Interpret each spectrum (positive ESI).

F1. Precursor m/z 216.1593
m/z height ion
174.1488 814 C9H20NO2+ loss of C2H2O
170.1175 6562 C9H16NO2+ loss of C2H6O
156.1383 770 C9H18NO+ loss of C2H4O2
146.1175 1431 C7H16NO2+ loss of C4H6O
128.1071 4224 C7H14NO+ from *CN(CCCC)C(C)=O
86.0969 10000 C5H12N+
Call: C11H21NO3, seen as [M+H]+; assigned to Ethyl 3-(N-butylacetamido)propionate, CCCCN(CCC(=O)OCC)C(C)=O. Class: Carboxylic acids and derivatives. Retention 415 s.
Ranked candidates for C11H21NO3 [M+H]+: 0.95 Ethyl 3-(N-butylacetamido)propionate, CCCCN(CCC(=O)OCC)C(C)=O; 0.05 not listed

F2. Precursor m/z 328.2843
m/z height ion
328.2845 10000 C19H38NO3+ (precursor)
310.2738 1790 C19H36NO2+ loss of H2O
296.2582 1522 C18H34NO2+ loss of CH4O
296.1856 534
293.1743 296
293.1382 369
278.2474 380 C18H32NO+ loss of CH6O2
278.1750 1063
275.1638 273
95.0859 275 C7H11+
Call: Ion formula C19H38NO3+; adduct and structure open. Retention 415 s.

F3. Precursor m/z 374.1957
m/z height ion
374.1978 1116 C21H28NO5+ (precursor)
356.1862 641 C21H26NO4+ loss of H2O
210.1124 845 C11H16NO3+
192.1019 10000 C11H14NO2+
174.0914 5137 C11H12NO+
147.0804 599 C10H11O+
129.0700 869 C10H9+
119.0857 673 C9H11+
107.0495 1005 C7H7O+
91.0547 1973 C7H7+
Call: Ion formula C21H28NO5+; adduct and structure open. Retention 415 s.

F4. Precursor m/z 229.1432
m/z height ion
229.1440 8276 C12H21O4+ (precursor)
175.1116 2308 C12H15O+ loss of 3 H2O
165.1274 4763 C11H17O+ loss of CH2O2 + H2O
157.1013 2247 C12H13+ loss of H8O4
152.1150 1812
147.1168 10000 C11H15+ loss of CH6O4
123.1170 2200 C9H15+
119.0858 2479 C9H11+
105.0702 2191 C8H9+
81.0706 2859 C6H9+
Call: Level 3: C12H20O4 | [M+H]+ | FA 12:2;O2 or isomer. Only the carbons, unsaturation and extra oxygens of the chain are known. Belongs to fatty acid. Retention 416 s.

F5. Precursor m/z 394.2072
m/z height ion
249.1332 2505 C11H21O6+
217.1070 5742 C10H17O5+
187.0965 10000 C9H15O4+
173.0809 7183 C8H13O4+
161.0808 3037 C7H13O4+
155.0703 4529 C8H11O3+
143.0703 3115 C7H11O3+
129.0547 2120 C6H9O3+
115.0756 1992 C6H11O2+
111.0444 4719 C6H7O2+
Call: Ion C17H32NO9+, likely [M+NH4]+ of C17H28O9; structure open. Class: Carboxylic acids and derivatives. Retention 416 s.
Ranked candidates for C17H28O9 [M+NH4]+: 0.14 COC(=O)CCCCC(=O)OCCOCCOC(=O)CCCCC(=O)O (in silico); 0.86 not listed

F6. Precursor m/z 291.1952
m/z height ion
291.1955 3831 C18H27O3+ (precursor)
273.1847 2915 C18H25O2+ loss of H2O
273.1486 2646
273.1135 2260
263.1061 3826
167.1066 10000 C10H15O2+
149.0960 2452 C10H13O+
121.1014 3896 C9H13+
109.0650 2246 C7H9O+
93.0704 2280 C7H9+
Call: Ion formula C18H27O3+; adduct and structure open. Retention 419 s.

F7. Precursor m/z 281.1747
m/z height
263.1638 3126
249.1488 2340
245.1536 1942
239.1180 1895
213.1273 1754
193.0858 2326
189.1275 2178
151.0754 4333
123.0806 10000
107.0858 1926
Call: Not annotated. Retention 419 s.

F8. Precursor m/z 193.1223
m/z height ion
193.1227 2190 C12H17O2+ (precursor)
175.1482 4404
151.1118 5991 C10H15O+ loss of C2H2O
147.1168 2771 C11H15+ loss of CH2O2
135.1169 10000 C10H15+ loss of C2H2O2
133.1012 5254 C10H13+ loss of C2H4O2
119.0857 4014 C9H11+ loss of C3H6O2
107.0858 3342 C8H11+ loss of C4H6O2
105.0702 1731 C8H9+ loss of C4H8O2
93.0704 2142 C7H9+
Call: Ion formula C12H17O2+; adduct and structure open. Retention 420 s.

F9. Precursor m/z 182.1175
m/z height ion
182.1162 1329 C10H16NO2+ (precursor)
150.0913 10000 C9H12NO+ loss of CH4O
139.1229 594
126.0550 520 C6H8NO2+ loss of C4H8
122.0964 685 C8H12N+ loss of C2H4O2
107.0730 404
Call: Ion C10H16NO2+, likely [M+H]+ of C10H15NO2; structure open. Class: Pyridines and derivatives. Retention 421 s.

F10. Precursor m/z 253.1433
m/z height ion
253.1437 7495 C14H21O4+ (precursor)
235.1689 6210
235.1327 10000 C14H19O3+ loss of H2O
217.1221 4514 C14H17O2+ loss of 2 H2O
208.1696 8751
193.1223 4411 C12H17O2+ loss of C2H4O2
179.1065 5231 C11H15O2+ loss of C3H6O2
133.1013 4796 C10H13+
125.0962 6378 C8H13O+
107.0859 6420 C8H11+
Call: Ion formula C14H21O4+; adduct and structure open. Retention 421 s.

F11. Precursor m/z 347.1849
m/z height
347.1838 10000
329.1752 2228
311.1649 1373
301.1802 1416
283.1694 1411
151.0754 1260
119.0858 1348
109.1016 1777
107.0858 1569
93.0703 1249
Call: No confident match or formula. Retention 422 s.

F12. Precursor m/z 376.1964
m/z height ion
359.1710 1309 C17H27O8+ loss of NH3
323.1489 1130 C17H23O6+ loss of 2 H2O + NH3
274.1467 535
231.1224 1454 C11H19O5+
213.1121 10000 C11H17O4+
145.0496 8232 C6H9O4+
127.0390 657 C6H7O3+
114.0552 508
111.0443 509 C6H7O2+
85.0290 1572 C4H5O2+
Call: Ion C17H30NO8+, likely [M+NH4]+ of C17H26O8; structure open. Retention 422 s.

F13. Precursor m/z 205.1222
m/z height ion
205.1216 3120 C13H17O2+ (precursor)
187.1117 1410 C13H15O+ loss of H2O
187.0753 1208
163.1116 1376 C11H15O+ loss of C2H2O
159.1167 1740 C12H15+ loss of CH2O2
145.1011 2379 C11H13+ loss of C2H4O2
131.0858 1183 C10H11+ loss of C3H6O2
109.0651 10000 C7H9O+ loss of C6H8O
105.0703 997 C8H9+
95.0496 1141 C6H7O+
Call: Ion formula C13H17O2+; adduct and structure open. Retention 423 s.

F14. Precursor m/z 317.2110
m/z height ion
317.2123 8100 C20H29O3+ (precursor)
299.2005 10000 C20H27O2+ loss of H2O
197.1322 5721 C15H17+
157.1013 3297 C12H13+
147.0805 3276 C10H11O+
145.1013 3358 C11H13+
119.0858 3895 C9H11+
111.0808 4403 C7H11O+
107.0859 3213 C8H11+
93.0704 4468 C7H9+
Call: Ion formula C20H29O3+; adduct and structure open. Retention 424 s.

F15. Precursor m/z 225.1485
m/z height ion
225.1494 2744 C13H21O3+ (precursor)
207.1381 2358 C13H19O2+ loss of H2O
189.1275 1714 C13H17O+ loss of 2 H2O
165.1275 2725 C11H17O+ loss of C2H4O2
165.0910 1698 C10H13O2+ loss of C3H8O
149.0961 3276 C10H13O+ loss of C3H8O2
147.1169 2883 C11H15+ loss of C2H6O3
121.1015 2288 C9H13+
109.1015 10000 C8H13+
107.0859 2452 C8H11+
Call: Ion C13H21O3+, likely [M+H]+ of C13H20O3; structure open. Retention 424 s.

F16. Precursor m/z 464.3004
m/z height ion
446.2902 3174 C26H40NO5+ loss of H2O
428.2800 3354 C26H38NO4+ loss of 2 H2O
410.2690 2759 C26H36NO3+ loss of 3 H2O
353.2475 5015 C24H33O2+
335.2368 10000 C24H31O+
317.2265 4092 C24H29+
307.2419 2830 C23H31+
243.1378 2365 C16H19O2+
227.1431 2208 C16H19O+
209.1326 1891
Call: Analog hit: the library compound | CC(CCC(=O)OCCN)C1CCC2C3C(O)CC4CC(O)CCC4(C)C3CC(=O)C12C | [M+H]+ | delta +13.9793 | +O -H2. So [M+H]+ of C26H41NO6. Reads as CH2 oxidized to a carbonyl. The formula is firmer than the structure. Retention 425 s.

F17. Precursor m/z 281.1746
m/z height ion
281.1738 7788 C16H25O4+ (precursor)
263.1645 9067 C16H23O3+ loss of H2O
249.1483 5835 C15H21O3+ loss of CH4O
231.1378 4910 C15H19O2+ loss of CH6O2
193.0860 7100 C11H13O3+ loss of C5H12O
151.0754 10000 C9H11O2+
123.0807 5352 C8H11O+
119.0857 4968 C9H11+
109.1015 4905 C8H13+
107.0860 5010 C8H11+
Call: Ion formula C16H25O4+; adduct and structure open. Retention 426 s.

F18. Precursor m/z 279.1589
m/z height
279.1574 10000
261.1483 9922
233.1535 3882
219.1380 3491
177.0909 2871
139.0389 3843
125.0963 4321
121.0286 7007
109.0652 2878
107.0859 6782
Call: No annotation. Retention 426 s.

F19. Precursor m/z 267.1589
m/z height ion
267.1585 5503 C15H23O4+ (precursor)
249.1483 10000 C15H21O3+ loss of H2O
231.1380 4380 C15H19O2+ loss of 2 H2O
221.1533 3391 C14H21O2+ loss of CH2O2
189.1273 3228 C13H17O+ loss of C2H6O3
169.0860 4246 C9H13O3+ loss of C6H10O
163.1119 4419 C11H15O+
119.0857 4146 C9H11+
109.1016 3738 C8H13+
109.0651 3384 C7H9O+
Call: Ion formula C15H23O4+; adduct and structure open. Retention 427 s.

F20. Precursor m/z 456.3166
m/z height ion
175.1330 643 C9H19O3+
131.0704 10000 C6H11O3+
117.0913 1655 C6H13O2+
103.0758 1310 C5H11O2+
Call: Ion C21H46NO9+, likely [M+NH4]+ of C21H42O9; structure open. Class: Organooxygen compounds. Retention 427 s.
Ranked candidates for C21H42O9 [M+NH4]+: 0.19 CC(O)COC(C)COC(C)COC(C)COC(C)COC(C)COC(C)C(=O)O (in silico); 0.08 CC(O)COC(C)COC(C)COC(C)COC(C)COC(C)COCCC(=O)O; 0.73 not listed

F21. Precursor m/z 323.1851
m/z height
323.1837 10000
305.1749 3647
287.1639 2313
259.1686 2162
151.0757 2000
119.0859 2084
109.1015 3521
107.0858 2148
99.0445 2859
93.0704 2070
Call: Unassigned. Retention 427 s.

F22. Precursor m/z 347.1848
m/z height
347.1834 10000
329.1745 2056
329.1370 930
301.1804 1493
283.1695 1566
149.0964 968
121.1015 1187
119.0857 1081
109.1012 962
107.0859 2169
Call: Not annotated. Retention 428 s.

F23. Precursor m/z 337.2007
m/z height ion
337.1996 8794 C19H29O5+ (precursor)
319.1896 1032
319.1528 1138
235.1329 10000 C14H19O3+
207.1381 1761 C13H19O2+
189.1276 1368 C13H17O+
151.0754 3572 C9H11O2+
133.1013 1028 C10H13+
97.0289 3521 C5H5O2+
95.0861 1144 C7H11+
Call: Ion formula C19H29O5+; adduct and structure open. Retention 429 s.

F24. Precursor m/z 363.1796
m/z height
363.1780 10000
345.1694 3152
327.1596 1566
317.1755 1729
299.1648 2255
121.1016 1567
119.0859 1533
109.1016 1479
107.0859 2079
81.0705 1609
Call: Not annotated. Retention 430 s.

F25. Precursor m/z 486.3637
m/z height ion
469.3350 1229
233.1748 1880 C12H25O4+
175.1331 3535 C9H19O3+
161.1172 3035 C8H17O3+
121.1011 1052 C9H13+
117.0912 10000 C6H13O2+
115.0753 1680 C6H11O2+
103.0758 7876 C5H11O2+
101.0602 1109 C5H9O2+
97.0651 1122 C6H9O+
Call: Ion C23H52NO9+, likely [M+NH4]+ of C23H48O9; structure open. Retention 431 s.
Ranked candidates for C23H48O9 [M+NH4]+: 0.06 CC(O)COC(C)COC(C)COC(C)COC(C)COC(C)COC(C)COCCO (in silico); 0.05 CC(CO)OCC(C)OCC(C)OCC(C)OCC(C)OCC(C)OCC(C)OCCO (in silico); 0.89 not listed

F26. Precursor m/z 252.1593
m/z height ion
252.1592 4399 C14H22NO3+ (precursor)
220.1333 8599 C13H18NO2+ loss of CH4O
179.0703 2285 C10H11O3+ loss of C4H11N
149.0598 10000 C9H9O2+
Call: Ion C14H22NO3+, likely [M+H]+ of C14H21NO3; structure open. Class: Benzene and substituted derivatives. Retention 433 s.
Ranked candidates for C14H21NO3 [M+H]+: 0.14 CCN(CC)C(=O)c1cccc(C(OC)OC)c1 (in silico); 0.04 N,N-diethyl-4-methoxy-3-(methoxymethyl)benzamide, CCN(CC)C(=O)c1ccc(OC)c(COC)c1; 0.82 not listed

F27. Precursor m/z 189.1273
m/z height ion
189.1277 10000 C13H17O+ (precursor)
171.1169 2477 C13H15+ loss of H2O
161.0959 1047 C11H13O+ loss of C2H4
156.0932 1237 C12H12+•
147.1169 1639 C11H15+ loss of C2H2O
147.0804 2585 C10H11O+ loss of C3H6
145.1012 1209 C11H13+ loss of C2H4O
133.1012 1232 C10H13+ loss of C3H4O
119.0858 2517 C9H11+ loss of C4H6O
105.0703 1180 C8H9+ loss of C5H8O
Call: Ion formula C13H17O+; adduct and structure open. Retention 434 s.

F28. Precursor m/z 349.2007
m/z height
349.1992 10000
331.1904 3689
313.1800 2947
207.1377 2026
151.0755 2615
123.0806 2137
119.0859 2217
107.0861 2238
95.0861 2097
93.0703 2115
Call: Unassigned. Retention 434 s.

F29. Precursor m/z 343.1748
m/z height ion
215.1278 10000 C11H19O4+
147.0651 1439 C6H11O4+
129.0547 2815 C6H9O3+
111.0444 3533 C6H7O2+
101.0601 2365 C5H9O2+
83.0497 837 C5H7O+
Call: Ion formula C17H27O7+; adduct and structure open. Retention 436 s.

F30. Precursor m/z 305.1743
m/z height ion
305.1742 4255 C18H25O4+ (precursor)
287.1645 1698 C18H23O3+ loss of H2O
263.1642 1248 C16H23O3+ loss of C2H2O
259.1699 897 C17H23O2+ loss of CH2O2
247.1326 943 C15H19O3+ loss of C3H6O
153.0910 1099 C9H13O2+
151.0754 10000 C9H11O2+
111.0808 870 C7H11O+
109.0652 7783 C7H9O+
107.0859 927 C8H11+
Call: Ion formula C18H25O4+; adduct and structure open. Retention 436 s.

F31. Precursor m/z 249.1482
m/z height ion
249.1478 10000 C15H21O3+ (precursor)
231.1377 4539 C15H19O2+ loss of H2O
231.1018 2008
213.1274 2084 C15H17O+ loss of 2 H2O
203.1430 2920 C14H19O+ loss of CH2O2
189.1273 2561 C13H17O+ loss of C2H4O2
145.1013 1926 C11H13+
121.1013 2344 C9H13+
121.0650 3469 C8H9O+
95.0497 4092 C6H7O+
Call: Ion C15H21O3+, likely [M+H]+ of C15H20O3; structure open. Class: Prenol lipids. Retention 437 s.

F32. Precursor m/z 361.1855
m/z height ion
215.1277 10000 C11H19O4+
147.0652 1211 C6H11O4+
129.0547 1893 C6H9O3+
111.0443 2039 C6H7O2+
101.0601 1284 C5H9O2+
83.0497 426 C5H7O+
Call: Ion C17H29O8+, likely [M+H]+ of C17H28O8; structure open. Class: Carboxylic acids and derivatives. Retention 437 s.
Ranked candidates for C17H28O8 [M+H]+: 0.46 CC(C)(COC(=O)CCCCC(=O)O)COC(=O)CCCCC(=O)O; 0.10 6-[5-(5-carboxypentanoyloxy)pentoxy]-6-oxohexanoic acid, O=C(O)CCCCC(=O)OCCCCCOC(=O)CCCCC(=O)O; 0.09 6-[3-(5-carboxypentanoyloxy)pentoxy]-6-oxohexanoic acid, CCC(CCOC(=O)CCCCC(=O)O)OC(=O)CCCCC(=O)O; 0.05 6-[2-(5-carboxypentanoyloxy)pentoxy]-6-oxohexanoic acid, CCCC(COC(=O)CCCCC(=O)O)OC(=O)CCCCC(=O)O; 0.04 6-[4-(5-carboxypentanoyloxy)pentoxy]-6-oxohexanoic acid, CC(CCCOC(=O)CCCCC(=O)O)OC(=O)CCCCC(=O)O; 0.26 not listed

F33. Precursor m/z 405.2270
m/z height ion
387.2166 3201 C23H31O5+ loss of H2O
285.1846 439 C19H25O2+
267.1742 1333 C19H23O+
203.1066 10000 C13H15O2+
185.0961 4695 C13H13O+
159.0804 551 C11H11O+
157.1012 460 C12H13+
Call: Ion formula C23H33O6+; adduct and structure open. Retention 437 s.

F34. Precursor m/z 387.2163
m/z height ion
387.2167 968 C23H31O5+ (precursor)
267.1743 1810 C19H23O+
252.1505 1002 C18H20O+•
197.0966 532 C14H13O+
185.0961 10000 C13H13O+
159.0805 3013 C11H11O+
157.1015 477 C12H13+
107.0858 404 C8H11+
95.0860 405 C7H11+
Call: Ion formula C23H31O5+; adduct and structure open. Retention 438 s.

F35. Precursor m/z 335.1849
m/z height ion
335.1841 10000 C19H27O5+ (precursor)
317.1749 4475 C19H25O4+ loss of H2O
299.1647 2998 C19H23O3+ loss of 2 H2O
258.1319 4202
145.1012 2502 C11H13+
133.1012 2537 C10H13+
119.0857 2739 C9H11+
107.0859 2810 C8H11+
95.0859 2598 C7H11+
85.0653 2649 C5H9O+
Call: Ion formula C19H27O5+; adduct and structure open. Retention 438 s.

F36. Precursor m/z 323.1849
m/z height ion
323.1838 9385 C18H27O5+ (precursor)
305.1750 4775 C18H25O4+ loss of H2O
287.1647 3894 C18H23O3+ loss of 2 H2O
151.0755 3533 C9H11O2+
109.1015 10000 C8H13+
109.0652 3413 C7H9O+
107.0860 3506 C8H11+
95.0860 3347 C7H11+
93.0704 2849 C7H9+
81.0705 2451 C6H9+
Call: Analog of Verrucarol (CC1=CC2OC3CC(O)C(C)(C2(CO)CC1)C31CO1); mass difference +56.0262, +C3H4O. Likely C18H26O5, observed as [M+H]+. The scaffold is a hypothesis. Retention 438 s.

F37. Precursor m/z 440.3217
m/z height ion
231.1580 419
175.1330 1202 C9H19O3+
173.1175 572 C9H17O3+
117.0912 3140 C6H13O2+
115.0756 10000 C6H11O2+
97.0652 2281 C6H9O+
Call: Ion C21H46NO8+, likely [M+NH4]+ of C21H42O8; structure open. Class: Organooxygen compounds. Retention 439 s.

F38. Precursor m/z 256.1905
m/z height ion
256.1888 2089 C14H26NO3+ (precursor)
238.1801 10000 C14H24NO2+ loss of H2O
210.1852 1338 C13H24NO+ loss of CH2O2
179.1065 705 C11H15O2+ loss of C3H11NO
163.0753 965
139.0754 1191 C8H11O2+
111.0806 622 C7H11O+
105.0339 607 C7H5O+
100.1125 5596 C6H14N+
98.0969 751 C6H12N+
Call: Ion C14H26NO3+, likely [M+H]+ of C14H25NO3; structure open. Retention 439 s.

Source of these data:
Source given for the study: environmental samples
Instrument: Q Exactive
Study design: Dissolved organic matter was collected from seawater at reef and nearshore sites around Aruba to profile its chemistry by untargeted mass spectrometry. Reef and nearshore site types are compared, with extraction and analysis blanks included.
This injection: method: C18 reverse phase, Q Exactive; depth (m): 15; setting: nearshore; extract: solid phase extraction (PPL), methanol elution; material: seawater dissolved organic matter
Data set: DOM samples from Aruba 2019
